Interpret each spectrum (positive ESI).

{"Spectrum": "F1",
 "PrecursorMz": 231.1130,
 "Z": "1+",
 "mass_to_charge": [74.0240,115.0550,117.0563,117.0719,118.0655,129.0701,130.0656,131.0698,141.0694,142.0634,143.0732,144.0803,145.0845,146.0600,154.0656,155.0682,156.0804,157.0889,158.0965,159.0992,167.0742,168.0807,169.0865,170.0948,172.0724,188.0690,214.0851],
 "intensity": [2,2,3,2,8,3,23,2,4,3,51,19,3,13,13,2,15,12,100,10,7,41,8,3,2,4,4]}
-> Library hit: Tetrahydroharman-3-carboxylic acid; C13H14N2O2; [M+H]+; CC1NC(C(=O)O)Cc2c1[nH]c1ccccc21. (Harmala alkaloids). RT = 1.9 min.
Fragment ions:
- m/z 74.0240 C2H4NO2+
- m/z 118.0655 C8H8N+
- m/z 130.0656 C9H8N+ indolylmethyl (quinolinium)
- m/z 144.0803 C10H10N+ (C3H5NO2 lost)
- m/z 146.0600 C9H8NO+ (C4H7NO lost)
- m/z 154.0656 C11H8N+ (C2H7NO2 lost)
- m/z 156.0804 C11H10N+ (C2H5NO2 lost)
- m/z 158.0965 C11H12N+ (C2H3NO2 lost)
- m/z 168.0807 C12H10N+ (CH5NO2 lost)
- m/z 214.0851 C13H12NO2+ (NH3 lost)

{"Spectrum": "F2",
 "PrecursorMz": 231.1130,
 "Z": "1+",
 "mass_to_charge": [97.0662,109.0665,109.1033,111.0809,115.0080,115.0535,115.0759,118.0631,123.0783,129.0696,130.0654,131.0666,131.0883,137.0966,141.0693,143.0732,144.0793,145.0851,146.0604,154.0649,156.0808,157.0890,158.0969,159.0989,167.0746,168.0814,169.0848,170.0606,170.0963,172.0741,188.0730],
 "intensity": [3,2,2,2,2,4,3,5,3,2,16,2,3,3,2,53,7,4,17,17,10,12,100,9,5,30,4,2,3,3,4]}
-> Tetrahydroharman-3-carboxylic acid, C13H14N2O2, [M+H]+, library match (level 2). SMILES CC1NC(C(=O)O)Cc2c1[nH]c1ccccc21. Belongs to Alkaloids and derivatives > Harmala alkaloids. RT = 2.6 min.
Fragment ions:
- m/z 130.0654 C9H8N+ indolylmethyl (quinolinium)
- m/z 146.0604 C9H8NO+ (C4H7NO lost)
- m/z 154.0649 C11H8N+ (C2H7NO2 lost)
- m/z 156.0808 C11H10N+ (C2H5NO2 lost)
- m/z 158.0969 C11H12N+ (C2H3NO2 lost)
- m/z 168.0814 C12H10N+ (CH5NO2 lost)
- m/z 170.0963 C12H12N+ (CH3NO2 lost)

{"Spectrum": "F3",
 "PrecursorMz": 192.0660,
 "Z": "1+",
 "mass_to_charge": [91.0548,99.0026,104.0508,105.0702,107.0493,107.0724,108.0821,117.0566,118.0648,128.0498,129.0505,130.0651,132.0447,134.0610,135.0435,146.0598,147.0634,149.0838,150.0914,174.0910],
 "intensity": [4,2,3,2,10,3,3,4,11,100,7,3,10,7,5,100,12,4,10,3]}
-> Level 3: C10H9NO3 | [M+H]+ | (2-oxo-2,3-dihydro-1H-indol-3-yl)acetic acid or isomer | OC1=Nc2ccccc2C1CC(=O)O The spectrum does not separate it from 2-oxo-1,2,3,4-tetrahydroquinoline-4-carboxylic acid (O=C1CC(C(=O)O)c2ccccc2N1). Compound class: Organoheterocyclic compounds / Indoles and derivatives. RT = 2.7 min.
Fragment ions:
- m/z 91.0548 C7H7+
- m/z 104.0508 C7H6N+ (C3H4O3 lost)
- m/z 118.0648 C8H8N+ (C2H2O3 lost)
- m/z 128.0498 C9H6N+ (CH2O2 + H2O lost)
- m/z 132.0447 C8H6NO+ (C2H4O2 lost)
- m/z 146.0598 C9H8NO+ (CH2O2 lost)

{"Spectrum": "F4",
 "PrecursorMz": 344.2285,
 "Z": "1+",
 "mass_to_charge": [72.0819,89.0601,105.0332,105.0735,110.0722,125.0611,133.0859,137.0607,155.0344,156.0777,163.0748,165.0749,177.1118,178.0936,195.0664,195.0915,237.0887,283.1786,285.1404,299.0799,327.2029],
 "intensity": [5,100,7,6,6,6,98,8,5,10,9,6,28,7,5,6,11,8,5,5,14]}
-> Best structure, with high confidence: heptaethylene glycol, OCCOCCOCCOCCOCCOCCOCCO (C14H30O8, [M+NH4]+). Likely class: Organooxygen compounds. (p = 0.91). RT = 3.1 min.
Possible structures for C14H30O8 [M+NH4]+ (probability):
- 91% heptaethylene glycol, OCCOCCOCCOCCOCCOCCOCCO
- 9% other
Fragment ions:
- m/z 89.0601 C4H9O2+ (*CCOCCO)
- m/z 105.0332 C7H5O+
- m/z 125.0611 C7H9O2+
- m/z 133.0859 C6H13O3+ (*CCOCCOCCO)
- m/z 137.0607 C8H9O2+
- m/z 155.0344 C7H7O4+
- m/z 163.0748 C10H11O2+
- m/z 165.0749 C6H13O5+
- m/z 177.1118 C8H17O4+ (*CCOCCOCCOCCO)
- m/z 327.2029 C14H31O8+ (NH3 lost)

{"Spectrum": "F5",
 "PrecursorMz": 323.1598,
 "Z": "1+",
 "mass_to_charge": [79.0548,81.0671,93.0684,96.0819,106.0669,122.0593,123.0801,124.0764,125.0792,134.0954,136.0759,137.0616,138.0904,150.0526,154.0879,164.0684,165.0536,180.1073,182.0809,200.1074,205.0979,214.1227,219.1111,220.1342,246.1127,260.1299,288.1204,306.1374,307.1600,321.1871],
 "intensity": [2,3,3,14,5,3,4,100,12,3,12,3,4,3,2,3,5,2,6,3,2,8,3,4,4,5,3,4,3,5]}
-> Ion formula C16H23N2O5+; adduct and structure open. (p = 0.98). RT = 3.4 min.
Fragment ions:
- m/z 96.0819 C6H10N+
- m/z 123.0801 C8H11O+
- m/z 124.0764 C7H10NO+
- m/z 136.0759 C8H10NO+
- m/z 165.0536 C9H9O3+
- m/z 182.0809 C9H12NO3+
- m/z 214.1227 C14H16NO+
- m/z 246.1127 C14H16NO3+ (C2H7NO2 lost)
- m/z 260.1299 C15H18NO3+ (CH5NO2 lost)

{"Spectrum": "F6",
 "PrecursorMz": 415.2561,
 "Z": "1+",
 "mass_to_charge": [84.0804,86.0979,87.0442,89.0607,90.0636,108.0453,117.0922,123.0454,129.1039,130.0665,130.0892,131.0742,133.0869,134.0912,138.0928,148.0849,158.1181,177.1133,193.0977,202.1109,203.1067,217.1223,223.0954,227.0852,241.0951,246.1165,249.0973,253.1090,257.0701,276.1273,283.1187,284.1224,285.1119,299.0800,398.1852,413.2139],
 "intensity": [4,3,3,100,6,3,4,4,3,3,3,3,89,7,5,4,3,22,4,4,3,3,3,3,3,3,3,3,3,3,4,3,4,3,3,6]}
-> Best structure, with high confidence: Nonaethylene glycol, OCCOCCOCCOCCOCCOCCOCCOCCOCCO (C18H38O10, [M+H]+). Likely class: Organooxygen compounds. (p = 0.92). RT = 3.5 min.
Possible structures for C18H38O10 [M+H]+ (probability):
- 92% Nonaethylene glycol, OCCOCCOCCOCCOCCOCCOCCOCCOCCO
- 8% other
Fragment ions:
- m/z 89.0607 C4H9O2+ (*CCOCCO)
- m/z 117.0922 C6H13O2+
- m/z 133.0869 C6H13O3+ (*CCOCCOCCO)
- m/z 177.1133 C8H17O4+ (*CCOCCOCCOCCO)

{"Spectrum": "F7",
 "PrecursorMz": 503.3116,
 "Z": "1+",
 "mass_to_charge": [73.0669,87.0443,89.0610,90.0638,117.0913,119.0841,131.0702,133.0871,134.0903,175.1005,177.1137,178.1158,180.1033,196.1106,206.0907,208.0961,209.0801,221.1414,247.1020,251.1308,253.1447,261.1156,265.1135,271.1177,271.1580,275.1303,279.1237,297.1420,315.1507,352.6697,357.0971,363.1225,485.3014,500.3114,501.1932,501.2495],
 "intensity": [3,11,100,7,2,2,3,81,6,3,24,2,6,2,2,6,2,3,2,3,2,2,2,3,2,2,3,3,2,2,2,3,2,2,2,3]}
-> Best structure, with high confidence: undecaethylene glycol, OCCOCCOCCOCCOCCOCCOCCOCCOCCOCCOCCO (C22H46O12, [M+H]+). Likely class: Organooxygen compounds. (p = 0.93). RT = 3.7 min.
Possible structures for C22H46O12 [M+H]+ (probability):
- 93% undecaethylene glycol, OCCOCCOCCOCCOCCOCCOCCOCCOCCOCCOCCO
- 7% other
Fragment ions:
- m/z 87.0443 C4H7O2+
- m/z 89.0610 C4H9O2+ (*CCOCCO)
- m/z 133.0871 C6H13O3+ (*CCOCCOCCO)
- m/z 177.1137 C8H17O4+ (*CCOCCOCCOCCO)

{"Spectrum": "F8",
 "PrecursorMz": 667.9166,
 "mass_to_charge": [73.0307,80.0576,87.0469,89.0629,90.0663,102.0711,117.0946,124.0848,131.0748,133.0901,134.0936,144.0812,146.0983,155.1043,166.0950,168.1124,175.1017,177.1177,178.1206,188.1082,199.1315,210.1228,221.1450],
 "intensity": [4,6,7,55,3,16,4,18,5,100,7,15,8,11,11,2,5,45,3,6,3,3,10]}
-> Unknown. RT = 4.7 min

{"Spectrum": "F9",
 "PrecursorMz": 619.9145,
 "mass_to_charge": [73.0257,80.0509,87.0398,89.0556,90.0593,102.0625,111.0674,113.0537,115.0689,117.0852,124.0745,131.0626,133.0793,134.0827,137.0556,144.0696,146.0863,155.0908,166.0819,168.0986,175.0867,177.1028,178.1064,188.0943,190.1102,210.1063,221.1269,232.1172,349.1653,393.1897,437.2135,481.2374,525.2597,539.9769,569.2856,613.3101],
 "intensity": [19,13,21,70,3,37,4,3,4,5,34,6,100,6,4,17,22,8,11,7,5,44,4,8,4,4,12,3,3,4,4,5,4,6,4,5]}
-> No confident match or formula. RT = 5.6 min

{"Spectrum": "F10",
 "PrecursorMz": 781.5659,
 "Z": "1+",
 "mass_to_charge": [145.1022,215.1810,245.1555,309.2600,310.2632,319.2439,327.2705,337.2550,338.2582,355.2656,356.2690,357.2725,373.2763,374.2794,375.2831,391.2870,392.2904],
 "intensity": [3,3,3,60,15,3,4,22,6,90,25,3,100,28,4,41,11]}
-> Ion formula C48H77O8+; adduct and structure open. Likely class: Steroids and steroid derivatives. (p = 1.00). RT = 6.1 min.
Fragment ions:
- m/z 309.2600 C23H33+
- m/z 337.2550 C24H33O+
- m/z 355.2656 C24H35O2+
- m/z 373.2763 C24H37O3+
- m/z 391.2870 C24H39O4+

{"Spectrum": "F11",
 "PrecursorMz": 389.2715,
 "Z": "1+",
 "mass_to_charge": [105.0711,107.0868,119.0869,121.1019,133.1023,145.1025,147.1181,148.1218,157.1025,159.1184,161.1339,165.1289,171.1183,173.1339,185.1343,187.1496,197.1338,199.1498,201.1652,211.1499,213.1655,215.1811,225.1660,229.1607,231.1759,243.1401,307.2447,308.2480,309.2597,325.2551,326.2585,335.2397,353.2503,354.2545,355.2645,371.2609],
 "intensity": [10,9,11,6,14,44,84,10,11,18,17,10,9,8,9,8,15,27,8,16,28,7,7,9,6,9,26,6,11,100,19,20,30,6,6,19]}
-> Ion formula C24H37O4+; adduct and structure open. Likely class: Steroids and steroid derivatives. (p = 1.00). RT = 6.2 min.
Fragment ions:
- m/z 105.0711 C8H9+
- m/z 107.0868 C8H11+
- m/z 119.0869 C9H11+
- m/z 121.1019 C9H13+
- m/z 133.1023 C10H13+
- m/z 145.1025 C11H13+
- m/z 147.1181 C11H15+
- m/z 157.1025 C12H13+
- m/z 159.1184 C12H15+
- m/z 161.1339 C12H17+
- m/z 165.1289 C11H17O+
- m/z 171.1183 C13H15+
- m/z 173.1339 C13H17+
- m/z 185.1343 C14H17+
- m/z 187.1496 C14H19+
- m/z 197.1338 C15H17+
- m/z 199.1498 C15H19+
- m/z 201.1652 C15H21+
- m/z 211.1499 C16H19+
- m/z 213.1655 C16H21+
- m/z 215.1811 C16H23+
- m/z 225.1660 C17H21+
- m/z 229.1607 C16H21O+
- m/z 231.1759 C16H23O+
- m/z 243.1401 C16H19O2+
- m/z 307.2447 C23H31+ (CH6O4 lost)
- m/z 309.2597 C23H33+ (CH4O4 lost)
- m/z 325.2551 C23H33O+ (CH2O2 + H2O lost)
- m/z 335.2397 C24H31O+ (3 H2O lost)
- m/z 353.2503 C24H33O2+ (2 H2O lost)
- m/z 371.2609 C24H35O3+ (H2O lost)

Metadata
Species: Homo sapiens
Acquired on: maXis
Extract: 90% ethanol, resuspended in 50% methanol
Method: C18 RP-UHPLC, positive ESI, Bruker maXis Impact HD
Material: feces (swab extract)
Title: feeding study
Accession: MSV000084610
